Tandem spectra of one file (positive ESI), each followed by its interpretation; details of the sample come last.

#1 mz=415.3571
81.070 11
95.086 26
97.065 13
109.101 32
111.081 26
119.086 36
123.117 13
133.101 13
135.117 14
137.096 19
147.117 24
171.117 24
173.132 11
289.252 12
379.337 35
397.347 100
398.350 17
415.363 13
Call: Ion C28H47O2+, likely [M+H]+ of C28H46O2; structure open. Likely class: Steroids and steroid derivatives. Observed at 7.4 min.
Peak assignments: m/z 415.363 C28H47O2+ precursor; m/z 397.347 C28H45O+ (loss of H2O); m/z 379.337 C28H43+ (loss of 2 H2O); m/z 289.252 C20H33O+; m/z 173.132 C13H17+; m/z 171.117 C13H15+; m/z 147.117 C11H15+; m/z 137.096 C9H13O+; m/z 135.117 C10H15+; m/z 133.101 C10H13+; m/z 123.117 C9H15+; m/z 119.086 C9H11+; m/z 111.081 C7H11O+; m/z 109.101 C8H13+; m/z 97.065 C6H9O+; m/z 95.086 C7H11+; m/z 81.070 C6H9+

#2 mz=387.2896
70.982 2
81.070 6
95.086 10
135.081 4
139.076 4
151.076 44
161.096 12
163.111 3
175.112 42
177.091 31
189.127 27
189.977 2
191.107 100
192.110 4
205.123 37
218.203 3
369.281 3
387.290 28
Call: Ion formula probably C25H39O3+. Observed at 7.4 min.
Peak assignments: m/z 387.290 C25H39O3+ precursor; m/z 205.123 C13H17O2+; m/z 191.107 C12H15O2+; m/z 189.127 C13H17O+; m/z 177.091 C11H13O2+; m/z 175.112 C12H15O+; m/z 161.096 C11H13O+; m/z 151.076 C9H11O2+; m/z 139.076 C8H11O2+; m/z 95.086 C7H11+; m/z 81.070 C6H9+

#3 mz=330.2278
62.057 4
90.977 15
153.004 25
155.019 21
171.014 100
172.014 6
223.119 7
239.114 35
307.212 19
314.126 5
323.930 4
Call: No confident match or formula. Observed at 7.4 min.

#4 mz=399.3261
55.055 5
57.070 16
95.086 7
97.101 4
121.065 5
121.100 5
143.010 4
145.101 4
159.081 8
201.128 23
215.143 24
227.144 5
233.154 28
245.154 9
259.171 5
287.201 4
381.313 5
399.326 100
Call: Ion formula probably C27H43O2+. Observed at 7.5 min.
Peak assignments: m/z 399.326 C27H43O2+ precursor; m/z 287.201 C19H27O2+; m/z 259.171 C17H23O2+; m/z 245.154 C16H21O2+; m/z 233.154 C15H21O2+; m/z 227.144 C16H19O+; m/z 215.143 C15H19O+; m/z 201.128 C14H17O+; m/z 159.081 C11H11O+; m/z 145.101 C11H13+; m/z 121.065 C8H9O+; m/z 97.101 C7H13+; m/z 95.086 C7H11+; m/z 57.070 C4H9+; m/z 55.055 C4H7+

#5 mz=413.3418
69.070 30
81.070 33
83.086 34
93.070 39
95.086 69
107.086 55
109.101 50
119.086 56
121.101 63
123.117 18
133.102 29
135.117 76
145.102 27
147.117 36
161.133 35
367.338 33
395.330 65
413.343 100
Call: Composition C28H45O2+; not identified further. Observed at 7.5 min.
Peak assignments: m/z 413.343 C28H45O2+ precursor; m/z 395.330 C28H43O+ (loss of H2O); m/z 367.338 C27H43+ (loss of CH2O2); m/z 161.133 C12H17+; m/z 147.117 C11H15+; m/z 145.102 C11H13+; m/z 135.117 C10H15+; m/z 133.102 C10H13+; m/z 123.117 C9H15+; m/z 121.101 C9H13+; m/z 119.086 C9H11+; m/z 109.101 C8H13+; m/z 107.086 C8H11+; m/z 95.086 C7H11+; m/z 93.070 C7H9+; m/z 83.086 C6H11+; m/z 81.070 C6H9+; m/z 69.070 C5H9+
Possible structures for C28H44O2 [M+H]+ (probability): 0.11 1alpha-hydroxyvitamin D2, C=C1C(=CC=C2CCCC3(C)C2CCC3C(C)C=CC(C)C(C)C)CC(O)CC1O; 0.05 3beta-hydroxyergosta-8,24(28)-dien-7-one, C=C(CCC(C)C1CCC2C3=C(CCC21C)C1(C)CCC(O)CC1CC3=O)C(C)C; 0.84 something else

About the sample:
Source: Rattus norvegicus
Mass spectrometer: Q Exactive
Preparation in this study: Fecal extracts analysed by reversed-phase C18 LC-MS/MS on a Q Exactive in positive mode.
Setting: chronic disruption of rhythms
Material: feces
Treatment: prebiotic diet
Title: ONR Primary - Rat - fecal
Tags: ONR, Stool, metabolomics, sleep, GNPS
